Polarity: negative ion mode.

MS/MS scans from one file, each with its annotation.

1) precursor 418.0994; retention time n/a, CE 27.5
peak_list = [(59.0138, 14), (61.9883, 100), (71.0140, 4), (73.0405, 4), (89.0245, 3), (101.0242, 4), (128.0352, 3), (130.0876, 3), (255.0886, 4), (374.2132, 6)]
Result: Precursor ion composition C16H20NO12-; no structure assigned.
Peak formulas, by exact mass: 101.0242 = C4H5O3-; 71.0140 = C3H3O2-; 59.0138 = C2H3O2-

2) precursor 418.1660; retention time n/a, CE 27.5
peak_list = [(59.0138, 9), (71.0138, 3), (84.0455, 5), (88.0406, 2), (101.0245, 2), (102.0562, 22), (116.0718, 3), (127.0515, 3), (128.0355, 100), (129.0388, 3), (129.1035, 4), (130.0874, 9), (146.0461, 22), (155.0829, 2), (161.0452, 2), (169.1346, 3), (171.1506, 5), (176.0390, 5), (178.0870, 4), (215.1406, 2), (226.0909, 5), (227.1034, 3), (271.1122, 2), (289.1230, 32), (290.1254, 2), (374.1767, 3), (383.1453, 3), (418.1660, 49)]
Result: The ion is C17H28N3O7S-. Class: Polypeptides.
Peak formulas, by exact mass: 418.1660 = C17H28N3O7S- (precursor); 289.1230 = C12H21N2O4S-; 226.0909 = C11H16NO2S-; 178.0870 = C10H12NO2-; 176.0390 = C6H10NO3S-; 171.1506 = C9H19N2O-; 146.0461 = C5H8NO4-; 130.0874 = C6H12NO2-; 129.1035 = C6H13N2O-; 128.0355 = C5H6NO3-; 102.0562 = C4H8NO2-; 84.0455 = C4H6NO-; 59.0138 = C2H3O2-

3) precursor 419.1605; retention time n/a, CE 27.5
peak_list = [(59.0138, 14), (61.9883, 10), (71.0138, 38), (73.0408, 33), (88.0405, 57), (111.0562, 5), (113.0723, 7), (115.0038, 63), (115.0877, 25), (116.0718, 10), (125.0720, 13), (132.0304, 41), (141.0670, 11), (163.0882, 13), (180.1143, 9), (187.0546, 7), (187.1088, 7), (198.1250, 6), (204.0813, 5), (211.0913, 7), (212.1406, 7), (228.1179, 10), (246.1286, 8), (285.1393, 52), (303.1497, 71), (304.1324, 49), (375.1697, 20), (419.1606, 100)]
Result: The ion is C16H27N4O7S-.
Peak formulas, by exact mass: 419.1606 = C16H27N4O7S- (precursor); 303.1497 = C12H23N4O3S-; 246.1286 = C10H20N3O2S-; 228.1179 = C10H18N3OS-; 212.1406 = C10H18N3O2-; 211.0913 = C10H15N2OS-; 204.0813 = C7H14N3O2S-; 198.1250 = C9H16N3O2-; 187.1088 = C8H15N2O3-; 187.0546 = C7H11N2O2S-; 180.1143 = C9H14N3O-; 163.0882 = C9H11N2O-; 141.0670 = C6H9N2O2-; 132.0304 = C4H6NO4-; 125.0720 = C6H9N2O-; 116.0718 = C5H10NO2-; 115.0877 = C5H11N2O-; 115.0038 = C4H3O4-; 113.0723 = C5H9N2O-; 111.0562 = C5H7N2O-; 88.0405 = C3H6NO2-; 73.0408 = C2H5N2O-; 71.0138 = C3H3O2-; 59.0138 = C2H3O2-

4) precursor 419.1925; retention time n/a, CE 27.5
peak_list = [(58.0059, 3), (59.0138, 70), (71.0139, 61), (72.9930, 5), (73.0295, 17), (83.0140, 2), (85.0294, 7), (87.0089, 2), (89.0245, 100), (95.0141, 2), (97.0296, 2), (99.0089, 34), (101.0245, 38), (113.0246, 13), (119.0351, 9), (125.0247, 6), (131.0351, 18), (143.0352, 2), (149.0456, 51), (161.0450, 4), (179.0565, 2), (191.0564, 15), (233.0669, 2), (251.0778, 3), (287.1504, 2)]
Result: C19H31O10-; most likely C19H32O10 as [M-H]-. No structure assigned.
Peak formulas, by exact mass: 191.0564 = C7H11O6-; 161.0450 = C6H9O5-; 149.0456 = C5H9O5-; 131.0351 = C5H7O4-; 125.0247 = C6H5O3-; 119.0351 = C4H7O4-; 113.0246 = C5H5O3-; 101.0245 = C4H5O3-; 99.0089 = C4H3O3-; 89.0245 = C3H5O3-; 85.0294 = C4H5O2-; 73.0295 = C3H5O2-; 72.9930 = C2HO3-; 71.0139 = C3H3O2-; 59.0138 = C2H3O2-

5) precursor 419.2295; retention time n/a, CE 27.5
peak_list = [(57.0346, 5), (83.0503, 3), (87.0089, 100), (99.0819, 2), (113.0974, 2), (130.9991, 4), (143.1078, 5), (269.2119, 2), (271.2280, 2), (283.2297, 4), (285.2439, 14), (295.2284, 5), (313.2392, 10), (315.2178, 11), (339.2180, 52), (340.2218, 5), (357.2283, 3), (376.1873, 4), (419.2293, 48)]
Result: Formula only (level 4): ion C20H35O9-; adduct uncertain.
Peak formulas, by exact mass: 419.2293 = C20H35O9- (precursor); 339.2180 = C19H31O5- loss of CH4O4; 315.2178 = C17H31O5-; 313.2392 = C18H33O4-; 295.2284 = C18H31O3-; 285.2439 = C17H33O3-; 143.1078 = C8H15O2-; 87.0089 = C3H3O3-; 57.0346 = C3H5O-

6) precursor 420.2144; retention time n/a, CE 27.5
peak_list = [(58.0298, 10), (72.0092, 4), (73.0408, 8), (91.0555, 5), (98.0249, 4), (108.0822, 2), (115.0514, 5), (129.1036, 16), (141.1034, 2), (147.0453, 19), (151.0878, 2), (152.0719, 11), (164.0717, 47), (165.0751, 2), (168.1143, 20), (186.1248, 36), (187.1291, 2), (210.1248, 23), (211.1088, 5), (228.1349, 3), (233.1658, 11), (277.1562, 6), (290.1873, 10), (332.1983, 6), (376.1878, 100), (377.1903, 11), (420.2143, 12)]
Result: C21H30N3O6-; most likely C21H31N3O6 as [M-H]-. No structure assigned.
Structure candidates for C21H31N3O6 [M-H]-, most likely first: CC(=O)NC(C(=O)NC(CC(C)C)C(=O)NC(Cc1ccccc1)C(=O)O)C(C)O (in silico) 0.11; CCC(C)C(NC(=O)C(NC(C)=O)C(C)O)C(=O)NC(Cc1ccccc1)C(=O)O (in silico) 0.05; not listed 0.84
Peak formulas, by exact mass: 420.2143 = C21H30N3O6- (precursor); 376.1878 = C19H26N3O5- loss of C2H4O; 332.1983 = C18H26N3O3- loss of C3H4O3; 290.1873 = C16H24N3O2-; 277.1562 = C15H21N2O3-; 233.1658 = C14H21N2O-; 211.1088 = C10H15N2O3-; 210.1248 = C10H16N3O2-; 186.1248 = C8H16N3O2-; 168.1143 = C8H14N3O-; 164.0717 = C9H10NO2-; 152.0719 = C8H10NO2-; 147.0453 = C9H7O2-; 129.1036 = C6H13N2O-; 115.0514 = C4H7N2O2-; 91.0555 = C7H7-; 73.0408 = C2H5N2O-; 72.0092 = C2H2NO2-; 58.0298 = C2H4NO-

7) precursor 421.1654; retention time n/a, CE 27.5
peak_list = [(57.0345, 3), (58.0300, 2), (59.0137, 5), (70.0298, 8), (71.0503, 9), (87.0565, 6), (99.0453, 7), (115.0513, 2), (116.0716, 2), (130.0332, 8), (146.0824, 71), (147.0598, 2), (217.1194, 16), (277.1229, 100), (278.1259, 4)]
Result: C17H29N2O8S-; most likely C17H30N2O8S as [M-H]-. No structure assigned.
Structure candidates for C17H30N2O8S [M-H]-, most likely first: COC(=O)CC(SCCNC(=O)CCNC(=O)C(O)C(C)(C)CO)C(=O)OC 0.08; CC(C)(CO)C(O)C(=O)NCCC(=O)NCCSC(=O)CC(O)CCC(=O)O 0.04; not listed 0.88
Peak formulas, by exact mass: 277.1229 = C11H21N2O4S-; 217.1194 = C9H17N2O4-; 146.0824 = C6H12NO3-; 130.0332 = C5H8NOS-; 99.0453 = C5H7O2-; 87.0565 = C3H7N2O-; 71.0503 = C4H7O-; 70.0298 = C3H4NO-; 59.0137 = C2H3O2-

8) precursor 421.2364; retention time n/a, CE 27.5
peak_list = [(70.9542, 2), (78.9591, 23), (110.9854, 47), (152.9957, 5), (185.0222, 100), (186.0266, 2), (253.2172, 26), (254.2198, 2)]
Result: C20H38O7P-; most likely C20H39O7P as [M-H]-. No structure assigned. Class: Glycerophospholipids.
Structure candidates for C20H39O7P [M-H]-, most likely first: CCCCCCC=CCCCCCCCC(=O)OCC(O)COP(=O)(O)OC (in silico) 0.17; not listed 0.83
Peak formulas, by exact mass: 253.2172 = C16H29O2-; 185.0222 = C4H10O6P-; 152.9957 = C3H6O5P-; 110.9854 = CH4O4P-; 78.9591 = O3P-

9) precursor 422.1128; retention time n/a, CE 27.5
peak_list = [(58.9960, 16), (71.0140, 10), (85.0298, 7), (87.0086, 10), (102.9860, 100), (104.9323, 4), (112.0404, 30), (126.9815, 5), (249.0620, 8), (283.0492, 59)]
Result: Level 4: C16H24NO10S-.
Peak formulas, by exact mass: 283.0492 = C9H15O8S-; 249.0620 = C9H13O8-; 112.0404 = C5H6NO2-; 102.9860 = C3H3O2S-; 87.0086 = C3H3O3-; 85.0298 = C4H5O2-; 71.0140 = C3H3O2-; 58.9960 = C2H3S-

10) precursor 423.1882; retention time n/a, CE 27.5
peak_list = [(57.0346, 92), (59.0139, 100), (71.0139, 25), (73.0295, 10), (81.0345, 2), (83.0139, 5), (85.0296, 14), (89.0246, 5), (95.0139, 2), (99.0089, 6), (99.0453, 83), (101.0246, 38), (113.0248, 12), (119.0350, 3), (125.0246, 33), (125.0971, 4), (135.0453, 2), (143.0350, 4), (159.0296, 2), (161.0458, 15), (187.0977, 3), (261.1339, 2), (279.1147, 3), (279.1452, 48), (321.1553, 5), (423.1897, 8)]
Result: C18H31O11-; most likely C18H32O11 as [M-H]-. No structure assigned.
Peak formulas, by exact mass: 423.1897 = C18H31O11- (precursor); 321.1553 = C14H25O8-; 279.1452 = C12H23O7-; 161.0458 = C6H9O5-; 125.0246 = C6H5O3-; 113.0248 = C5H5O3-; 101.0246 = C4H5O3-; 99.0453 = C5H7O2-; 99.0089 = C4H3O3-; 89.0246 = C3H5O3-; 85.0296 = C4H5O2-; 83.0139 = C4H3O2-; 73.0295 = C3H5O2-; 71.0139 = C3H3O2-; 59.0139 = C2H3O2-; 57.0346 = C3H5O-

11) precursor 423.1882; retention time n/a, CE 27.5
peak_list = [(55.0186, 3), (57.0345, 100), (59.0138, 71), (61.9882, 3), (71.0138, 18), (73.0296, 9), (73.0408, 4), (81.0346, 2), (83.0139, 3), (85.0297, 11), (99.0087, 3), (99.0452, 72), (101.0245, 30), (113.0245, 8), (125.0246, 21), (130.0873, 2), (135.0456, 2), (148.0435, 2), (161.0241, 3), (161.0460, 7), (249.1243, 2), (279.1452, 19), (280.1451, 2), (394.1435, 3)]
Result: C18H31O11-; most likely C18H32O11 as [M-H]-. No structure assigned. Class: Saccharolipids.
Peak formulas, by exact mass: 279.1452 = C12H23O7-; 161.0460 = C6H9O5-; 125.0246 = C6H5O3-; 113.0245 = C5H5O3-; 101.0245 = C4H5O3-; 99.0452 = C5H7O2-; 85.0297 = C4H5O2-; 73.0296 = C3H5O2-; 71.0138 = C3H3O2-; 59.0138 = C2H3O2-; 57.0345 = C3H5O-

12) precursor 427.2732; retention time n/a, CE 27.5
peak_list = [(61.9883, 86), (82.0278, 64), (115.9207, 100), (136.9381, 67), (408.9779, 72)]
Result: Unknown.

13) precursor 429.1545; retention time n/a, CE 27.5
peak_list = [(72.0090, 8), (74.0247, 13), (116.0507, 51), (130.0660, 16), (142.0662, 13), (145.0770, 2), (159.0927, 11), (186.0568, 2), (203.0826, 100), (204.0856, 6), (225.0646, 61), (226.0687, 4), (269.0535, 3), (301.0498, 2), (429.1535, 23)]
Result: Putatively Tryptophan (C11H12N2O2, [2M+Na-2H]-): NC(Cc1c[nH]c2ccccc12)C(=O)O. (Organoheterocyclic compounds > Indoles and derivatives).
Peak formulas, by exact mass: 429.1535 = C22H22N4NaO4- (precursor); 225.0646 = C11H10N2NaO2-; 203.0826 = C11H11N2O2-; 159.0927 = C10H11N2- (*C(N)Cc1c[nH]c2ccccc12); 142.0662 = C10H8N-; 130.0660 = C9H8N- (*Cc1c[nH]c2ccccc12); 116.0507 = C8H6N- (*c1c[nH]c2ccccc12); 74.0247 = C2H4NO2- glycinate; 72.0090 = C2H2NO2-

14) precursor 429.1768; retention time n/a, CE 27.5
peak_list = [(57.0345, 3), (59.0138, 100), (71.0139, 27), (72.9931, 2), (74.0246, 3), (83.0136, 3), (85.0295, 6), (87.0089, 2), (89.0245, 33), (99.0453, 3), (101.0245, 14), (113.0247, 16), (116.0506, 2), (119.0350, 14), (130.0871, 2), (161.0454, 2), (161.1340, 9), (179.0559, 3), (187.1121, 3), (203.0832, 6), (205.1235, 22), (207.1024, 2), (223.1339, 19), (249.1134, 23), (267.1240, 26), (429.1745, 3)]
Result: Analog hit: 12:4+3O fatty acyl hexoside | O=C(O)CC1CCC(=O)C1CC=CCCOC1OC(CO)C(O)C(O)C1O | [M-H]- | delta +42.0106 | +C2H2O. That gives C20H30O10 ([M-H]-). Suggests an acetyl group added. The formula is firmer than the structure.
Peak formulas, by exact mass: 429.1745 = C20H29O10- (precursor); 249.1134 = C14H17O4-; 207.1024 = C12H15O3-; 205.1235 = C13H17O2-; 161.0454 = C6H9O5-; 119.0350 = C4H7O4-; 113.0247 = C5H5O3-; 101.0245 = C4H5O3-; 99.0453 = C5H7O2-; 89.0245 = C3H5O3-; 87.0089 = C3H3O3-; 85.0295 = C4H5O2-; 83.0136 = C4H3O2-; 71.0139 = C3H3O2-; 59.0138 = C2H3O2-; 57.0345 = C3H5O-

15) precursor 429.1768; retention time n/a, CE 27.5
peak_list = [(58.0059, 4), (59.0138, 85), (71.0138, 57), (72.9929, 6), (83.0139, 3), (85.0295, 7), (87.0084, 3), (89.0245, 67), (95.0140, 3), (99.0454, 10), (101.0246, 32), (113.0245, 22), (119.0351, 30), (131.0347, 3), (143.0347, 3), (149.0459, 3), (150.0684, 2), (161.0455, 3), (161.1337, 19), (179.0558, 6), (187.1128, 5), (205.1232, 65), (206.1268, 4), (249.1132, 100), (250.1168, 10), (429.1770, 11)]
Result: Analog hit: 12:4+3O fatty acyl hexoside | O=C(O)CC1CCC(=O)C1CC=CCCOC1OC(CO)C(O)C(O)C1O | [M-H]- | delta +42.0106 | +C2H2O. That gives C20H30O10 ([M-H]-). Likely change: an acetyl group added. The formula is firmer than the structure.
Peak formulas, by exact mass: 429.1770 = C20H29O10- (precursor); 249.1132 = C14H17O4-; 205.1232 = C13H17O2-; 161.0455 = C6H9O5-; 143.0347 = C6H7O4-; 131.0347 = C5H7O4-; 119.0351 = C4H7O4-; 113.0245 = C5H5O3-; 101.0246 = C4H5O3-; 99.0454 = C5H7O2-; 95.0140 = C5H3O2-; 89.0245 = C3H5O3-; 87.0084 = C3H3O3-; 85.0295 = C4H5O2-; 83.0139 = C4H3O2-; 71.0138 = C3H3O2-; 59.0138 = C2H3O2-

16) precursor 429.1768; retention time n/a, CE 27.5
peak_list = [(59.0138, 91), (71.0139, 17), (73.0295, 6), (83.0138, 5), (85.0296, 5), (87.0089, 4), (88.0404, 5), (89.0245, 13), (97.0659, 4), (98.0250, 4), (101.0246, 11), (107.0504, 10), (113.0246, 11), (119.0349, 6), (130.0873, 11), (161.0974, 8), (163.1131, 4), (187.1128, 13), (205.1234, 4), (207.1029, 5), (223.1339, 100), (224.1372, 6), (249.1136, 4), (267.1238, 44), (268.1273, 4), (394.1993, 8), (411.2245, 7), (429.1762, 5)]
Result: C20H29O10-; most likely C20H30O10 as [M-H]-. No structure assigned.
Peak formulas, by exact mass: 429.1762 = C20H29O10- (precursor); 267.1238 = C14H19O5-; 249.1136 = C14H17O4-; 223.1339 = C13H19O3-; 207.1029 = C12H15O3-; 187.1128 = C13H15O-; 163.1131 = C11H15O-; 161.0974 = C11H13O-; 119.0349 = C4H7O4-; 113.0246 = C5H5O3-; 107.0504 = C7H7O-; 101.0246 = C4H5O3-; 97.0659 = C6H9O-; 89.0245 = C3H5O3-; 87.0089 = C3H3O3-; 85.0296 = C4H5O2-; 83.0138 = C4H3O2-; 73.0295 = C3H5O2-; 71.0139 = C3H3O2-; 59.0138 = C2H3O2-

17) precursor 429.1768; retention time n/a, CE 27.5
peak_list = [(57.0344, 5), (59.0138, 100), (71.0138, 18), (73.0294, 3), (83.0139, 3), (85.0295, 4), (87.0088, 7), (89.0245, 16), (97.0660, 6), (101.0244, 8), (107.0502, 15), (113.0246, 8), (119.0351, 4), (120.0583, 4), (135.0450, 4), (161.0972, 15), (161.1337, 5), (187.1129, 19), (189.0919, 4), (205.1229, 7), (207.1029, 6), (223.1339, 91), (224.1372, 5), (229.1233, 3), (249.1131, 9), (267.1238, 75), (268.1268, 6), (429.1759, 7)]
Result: C20H29O10-; most likely C20H30O10 as [M-H]-. No structure assigned.
Peak formulas, by exact mass: 429.1759 = C20H29O10- (precursor); 267.1238 = C14H19O5-; 249.1131 = C14H17O4-; 223.1339 = C13H19O3-; 207.1029 = C12H15O3-; 205.1229 = C13H17O2-; 189.0919 = C12H13O2-; 187.1129 = C13H15O-; 161.1337 = C12H17-; 161.0972 = C11H13O-; 119.0351 = C4H7O4-; 113.0246 = C5H5O3-; 107.0502 = C7H7O-; 101.0244 = C4H5O3-; 97.0660 = C6H9O-; 89.0245 = C3H5O3-; 87.0088 = C3H3O3-; 71.0138 = C3H3O2-; 59.0138 = C2H3O2-; 57.0344 = C3H5O-

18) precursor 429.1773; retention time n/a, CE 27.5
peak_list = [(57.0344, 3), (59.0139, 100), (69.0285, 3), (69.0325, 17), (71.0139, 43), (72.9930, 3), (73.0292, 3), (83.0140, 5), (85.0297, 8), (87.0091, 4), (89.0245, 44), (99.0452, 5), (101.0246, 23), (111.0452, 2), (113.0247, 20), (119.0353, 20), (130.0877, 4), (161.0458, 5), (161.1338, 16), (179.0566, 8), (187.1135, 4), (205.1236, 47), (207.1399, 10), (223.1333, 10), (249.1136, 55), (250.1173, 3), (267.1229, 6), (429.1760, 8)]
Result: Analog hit: Secologanic acid | C=CC1C(OC2OC(CO)C(O)C(O)C2O)OC=C2C(=O)OC(O)CC21 | [M-H]- | delta +56.0626 | +C4H8. That gives C20H30O10 ([M-H]-). The scaffold is a hypothesis.
Peak formulas, by exact mass: 429.1760 = C20H29O10- (precursor); 249.1136 = C14H17O4-; 205.1236 = C13H17O2-; 179.0566 = C6H11O6-; 161.0458 = C6H9O5-; 119.0353 = C4H7O4-; 113.0247 = C5H5O3-; 101.0246 = C4H5O3-; 89.0245 = C3H5O3-; 87.0091 = C3H3O3-; 85.0297 = C4H5O2-; 83.0140 = C4H3O2-; 73.0292 = C3H5O2-; 72.9930 = C2HO3-; 71.0139 = C3H3O2-; 59.0139 = C2H3O2-; 57.0344 = C3H5O-

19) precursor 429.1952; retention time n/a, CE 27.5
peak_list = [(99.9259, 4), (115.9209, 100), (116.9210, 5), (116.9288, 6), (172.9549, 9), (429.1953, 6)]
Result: Not annotated.

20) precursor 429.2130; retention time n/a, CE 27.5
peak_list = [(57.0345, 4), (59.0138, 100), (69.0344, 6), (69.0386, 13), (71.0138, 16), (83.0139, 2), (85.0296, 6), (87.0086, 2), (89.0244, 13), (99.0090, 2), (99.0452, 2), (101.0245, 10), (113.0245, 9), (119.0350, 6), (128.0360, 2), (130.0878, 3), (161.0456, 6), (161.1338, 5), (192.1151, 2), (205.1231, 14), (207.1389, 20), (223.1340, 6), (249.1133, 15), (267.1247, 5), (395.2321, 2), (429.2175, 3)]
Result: The ion is C21H33O9-.
Peak formulas, by exact mass: 429.2175 = C21H33O9- (precursor); 267.1247 = C14H19O5-; 249.1133 = C14H17O4-; 223.1340 = C13H19O3-; 207.1389 = C13H19O2-; 205.1231 = C13H17O2-; 161.1338 = C12H17-; 161.0456 = C6H9O5-; 119.0350 = C4H7O4-; 113.0245 = C5H5O3-; 101.0245 = C4H5O3-; 89.0244 = C3H5O3-; 85.0296 = C4H5O2-; 71.0138 = C3H3O2-; 69.0344 = C4H5O-; 59.0138 = C2H3O2-
